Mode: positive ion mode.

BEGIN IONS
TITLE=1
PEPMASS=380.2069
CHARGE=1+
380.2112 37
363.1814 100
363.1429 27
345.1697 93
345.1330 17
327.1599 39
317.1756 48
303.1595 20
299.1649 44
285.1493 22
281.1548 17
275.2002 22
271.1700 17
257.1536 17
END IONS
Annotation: Likely formula C20H26O6 ([M+NH4]+, ion C20H30NO6+). RT 7.0 min.

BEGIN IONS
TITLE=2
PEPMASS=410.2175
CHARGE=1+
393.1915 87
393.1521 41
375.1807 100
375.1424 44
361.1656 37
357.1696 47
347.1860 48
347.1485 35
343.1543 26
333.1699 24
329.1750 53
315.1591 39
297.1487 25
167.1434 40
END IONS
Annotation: Likely formula C21H28O7 ([M+NH4]+, ion C21H32NO7+). RT 6.8 min.

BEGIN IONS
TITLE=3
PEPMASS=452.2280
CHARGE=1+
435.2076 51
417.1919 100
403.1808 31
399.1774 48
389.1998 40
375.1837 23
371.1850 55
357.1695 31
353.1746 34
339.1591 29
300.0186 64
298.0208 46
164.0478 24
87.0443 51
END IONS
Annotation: Likely formula C23H30O8 ([M+NH4]+, ion C23H34NO8+). RT 6.9 min.

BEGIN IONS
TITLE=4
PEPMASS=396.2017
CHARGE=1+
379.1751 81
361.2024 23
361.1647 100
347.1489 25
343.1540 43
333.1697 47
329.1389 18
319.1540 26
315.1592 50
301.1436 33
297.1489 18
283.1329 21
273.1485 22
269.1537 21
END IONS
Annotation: Likely formula C20H26O7 ([M+NH4]+, ion C20H30NO7+). RT 7.0 min.

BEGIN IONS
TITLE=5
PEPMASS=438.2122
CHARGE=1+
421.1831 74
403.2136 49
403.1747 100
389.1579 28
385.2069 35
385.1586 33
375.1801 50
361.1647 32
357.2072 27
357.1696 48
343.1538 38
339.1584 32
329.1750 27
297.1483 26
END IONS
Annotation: Likely formula C22H28O8 ([M+NH4]+, ion C22H32NO8+). RT 7.1 min.

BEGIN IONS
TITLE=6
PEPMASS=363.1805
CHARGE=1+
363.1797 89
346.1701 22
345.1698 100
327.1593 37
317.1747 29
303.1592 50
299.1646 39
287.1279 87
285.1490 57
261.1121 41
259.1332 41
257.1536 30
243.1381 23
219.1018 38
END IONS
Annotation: Ion formula C20H27O6+; adduct and structure open. RT 6.9 min.

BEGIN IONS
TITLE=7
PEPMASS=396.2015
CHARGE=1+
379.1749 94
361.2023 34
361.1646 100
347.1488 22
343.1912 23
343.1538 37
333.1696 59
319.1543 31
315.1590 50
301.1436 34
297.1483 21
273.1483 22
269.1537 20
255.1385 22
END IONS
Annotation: Likely formula C20H26O7 ([M+NH4]+, ion C20H30NO7+). RT 7.1 min.

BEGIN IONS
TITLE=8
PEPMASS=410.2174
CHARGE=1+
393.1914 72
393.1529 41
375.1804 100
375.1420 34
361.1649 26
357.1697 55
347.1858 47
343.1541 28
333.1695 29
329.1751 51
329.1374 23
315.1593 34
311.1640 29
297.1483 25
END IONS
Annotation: Likely formula C21H28O7 ([M+NH4]+, ion C21H32NO7+). RT 7.0 min.

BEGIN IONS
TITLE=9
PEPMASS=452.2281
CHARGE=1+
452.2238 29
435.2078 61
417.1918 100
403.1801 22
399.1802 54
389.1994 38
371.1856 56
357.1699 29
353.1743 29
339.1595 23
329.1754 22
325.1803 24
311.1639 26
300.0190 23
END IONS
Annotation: Likely formula C23H30O8 ([M+NH4]+, ion C23H34NO8+). RT 6.8 min.

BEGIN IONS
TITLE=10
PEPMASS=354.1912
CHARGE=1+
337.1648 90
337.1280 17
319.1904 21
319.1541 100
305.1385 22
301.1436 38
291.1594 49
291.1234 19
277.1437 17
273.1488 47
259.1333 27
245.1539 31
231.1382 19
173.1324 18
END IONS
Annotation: Likely formula C18H24O6 ([M+NH4]+, ion C18H28NO6+). RT 7.0 min.

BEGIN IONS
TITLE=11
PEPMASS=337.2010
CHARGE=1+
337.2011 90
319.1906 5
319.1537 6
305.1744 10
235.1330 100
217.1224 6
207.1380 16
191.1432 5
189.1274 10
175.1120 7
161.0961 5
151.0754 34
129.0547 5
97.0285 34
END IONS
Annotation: Ion formula C19H29O5+; adduct and structure open. RT 7.0 min.

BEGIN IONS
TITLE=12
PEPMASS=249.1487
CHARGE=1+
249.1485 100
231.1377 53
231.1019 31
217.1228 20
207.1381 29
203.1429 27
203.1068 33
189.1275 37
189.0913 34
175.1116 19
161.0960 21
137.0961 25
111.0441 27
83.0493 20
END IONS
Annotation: Ion formula C15H21O3+; adduct and structure open. RT 7.1 min.

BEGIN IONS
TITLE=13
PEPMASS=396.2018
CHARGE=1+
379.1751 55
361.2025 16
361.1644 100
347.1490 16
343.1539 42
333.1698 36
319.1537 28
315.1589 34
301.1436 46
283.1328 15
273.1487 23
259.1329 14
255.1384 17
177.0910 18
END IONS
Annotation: Ion formula C20H30NO7+; adduct and structure open. RT 6.9 min.

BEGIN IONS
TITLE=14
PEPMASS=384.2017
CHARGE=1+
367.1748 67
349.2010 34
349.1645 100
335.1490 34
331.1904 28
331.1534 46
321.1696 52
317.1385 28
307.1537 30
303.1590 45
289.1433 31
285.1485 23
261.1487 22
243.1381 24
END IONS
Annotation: Likely formula C19H26O7 ([M+NH4]+, ion C19H30NO7+). RT 7.0 min.

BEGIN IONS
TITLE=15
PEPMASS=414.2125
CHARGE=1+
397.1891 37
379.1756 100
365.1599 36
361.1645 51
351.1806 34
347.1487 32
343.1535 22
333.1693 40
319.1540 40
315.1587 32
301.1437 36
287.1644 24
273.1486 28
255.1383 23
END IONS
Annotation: Likely formula C20H28O8 ([M+NH4]+, ion C20H32NO8+). RT 6.9 min.

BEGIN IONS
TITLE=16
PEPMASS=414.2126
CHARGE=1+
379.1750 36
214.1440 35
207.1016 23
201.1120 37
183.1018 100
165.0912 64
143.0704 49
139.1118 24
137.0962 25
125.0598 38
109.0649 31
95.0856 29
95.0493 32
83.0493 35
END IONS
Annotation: Ion formula C20H32NO8+; adduct and structure open. RT 6.8 min.

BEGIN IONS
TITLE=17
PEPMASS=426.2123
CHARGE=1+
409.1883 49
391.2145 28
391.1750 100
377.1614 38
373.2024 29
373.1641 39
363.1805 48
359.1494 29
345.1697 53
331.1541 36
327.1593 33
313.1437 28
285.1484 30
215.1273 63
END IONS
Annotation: Likely formula C21H28O8 ([M+NH4]+, ion C21H32NO8+). RT 6.9 min.

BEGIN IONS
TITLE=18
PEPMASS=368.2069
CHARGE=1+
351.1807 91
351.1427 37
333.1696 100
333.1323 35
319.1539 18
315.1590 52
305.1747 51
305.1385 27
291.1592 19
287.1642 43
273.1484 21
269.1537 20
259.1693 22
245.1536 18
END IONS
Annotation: Likely formula C19H26O6 ([M+NH4]+, ion C19H30NO6+). RT 6.9 min.

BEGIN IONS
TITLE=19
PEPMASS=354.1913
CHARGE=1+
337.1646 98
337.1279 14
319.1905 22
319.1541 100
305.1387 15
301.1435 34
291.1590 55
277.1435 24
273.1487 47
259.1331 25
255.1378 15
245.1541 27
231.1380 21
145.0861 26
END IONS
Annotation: Likely formula C18H24O6 ([M+NH4]+, ion C18H28NO6+). RT 6.8 min.

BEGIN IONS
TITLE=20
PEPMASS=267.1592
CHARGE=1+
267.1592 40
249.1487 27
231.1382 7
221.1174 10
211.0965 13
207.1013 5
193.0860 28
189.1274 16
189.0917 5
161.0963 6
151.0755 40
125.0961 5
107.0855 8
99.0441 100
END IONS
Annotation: Ion formula C15H23O4+; adduct and structure open. RT 6.8 min.

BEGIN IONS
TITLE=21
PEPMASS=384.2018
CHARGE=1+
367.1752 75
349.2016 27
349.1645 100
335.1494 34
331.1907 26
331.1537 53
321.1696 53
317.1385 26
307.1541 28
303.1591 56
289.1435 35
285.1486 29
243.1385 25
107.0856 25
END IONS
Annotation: Ion formula C19H30NO7+; adduct and structure open. RT 6.8 min.

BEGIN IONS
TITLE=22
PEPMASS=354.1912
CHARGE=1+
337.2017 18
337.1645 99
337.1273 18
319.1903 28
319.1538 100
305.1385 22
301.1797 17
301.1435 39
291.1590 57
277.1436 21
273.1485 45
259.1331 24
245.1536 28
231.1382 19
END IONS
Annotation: Likely formula C18H24O6 ([M+NH4]+, ion C18H28NO6+). RT 6.9 min.

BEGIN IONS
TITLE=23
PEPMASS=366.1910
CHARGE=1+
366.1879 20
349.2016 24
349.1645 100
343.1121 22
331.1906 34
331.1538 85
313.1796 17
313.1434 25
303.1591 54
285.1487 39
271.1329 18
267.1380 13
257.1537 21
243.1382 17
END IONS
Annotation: Likely formula C19H24O6 ([M+NH4]+, ion C19H28NO6+). RT 7.0 min.

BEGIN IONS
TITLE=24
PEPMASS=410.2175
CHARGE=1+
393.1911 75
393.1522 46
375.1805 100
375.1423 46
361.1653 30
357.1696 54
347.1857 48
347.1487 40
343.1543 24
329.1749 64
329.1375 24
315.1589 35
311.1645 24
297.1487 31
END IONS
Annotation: Ion formula C21H32NO7+; adduct and structure open. RT 6.9 min.

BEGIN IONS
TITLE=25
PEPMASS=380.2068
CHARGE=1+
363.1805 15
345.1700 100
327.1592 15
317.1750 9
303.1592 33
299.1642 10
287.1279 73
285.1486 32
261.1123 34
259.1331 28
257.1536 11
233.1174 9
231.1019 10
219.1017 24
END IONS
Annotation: Likely formula C20H26O6 ([M+NH4]+, ion C20H30NO6+). RT 6.9 min.

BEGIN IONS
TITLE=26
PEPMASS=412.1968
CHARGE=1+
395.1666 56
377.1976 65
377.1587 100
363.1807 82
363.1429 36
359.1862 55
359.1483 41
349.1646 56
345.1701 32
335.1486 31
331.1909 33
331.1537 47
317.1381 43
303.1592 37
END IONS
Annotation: Likely formula C20H26O8 ([M+NH4]+, ion C20H30NO8+). RT 6.8 min.

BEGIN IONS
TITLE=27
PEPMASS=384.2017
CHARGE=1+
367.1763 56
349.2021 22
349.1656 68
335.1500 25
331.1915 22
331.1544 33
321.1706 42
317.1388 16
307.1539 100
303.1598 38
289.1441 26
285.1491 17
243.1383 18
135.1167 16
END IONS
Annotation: Likely formula C19H26O7 ([M+NH4]+, ion C19H30NO7+). RT 6.9 min.

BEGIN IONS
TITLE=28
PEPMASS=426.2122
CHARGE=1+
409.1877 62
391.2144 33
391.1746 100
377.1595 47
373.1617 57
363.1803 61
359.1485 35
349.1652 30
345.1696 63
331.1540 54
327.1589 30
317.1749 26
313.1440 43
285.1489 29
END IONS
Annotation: Likely formula C21H28O8 ([M+NH4]+, ion C21H32NO8+). RT 7.1 min.

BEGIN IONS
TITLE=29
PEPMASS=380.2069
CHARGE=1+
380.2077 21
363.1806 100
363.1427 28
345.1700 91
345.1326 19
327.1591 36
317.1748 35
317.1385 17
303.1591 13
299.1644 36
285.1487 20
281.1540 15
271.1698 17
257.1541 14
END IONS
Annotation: Likely formula C20H26O6 ([M+NH4]+, ion C20H30NO6+). RT 6.8 min.

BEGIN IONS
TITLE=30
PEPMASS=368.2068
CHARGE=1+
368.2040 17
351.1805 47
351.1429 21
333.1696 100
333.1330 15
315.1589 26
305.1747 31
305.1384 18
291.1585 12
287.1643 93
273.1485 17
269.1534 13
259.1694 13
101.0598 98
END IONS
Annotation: Likely formula C19H26O6 ([M+NH4]+, ion C19H30NO6+). RT 7.0 min.

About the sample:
Source given for the study: Ocean Environmental Samples
Mass spectrometer: Q Exactive
Study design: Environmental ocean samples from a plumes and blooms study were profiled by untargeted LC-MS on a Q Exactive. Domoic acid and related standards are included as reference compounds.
Run details: method: Q Exactive LC-MS
Study: 220420 PlumesBlooms EnvMetabOrbi
MassIVE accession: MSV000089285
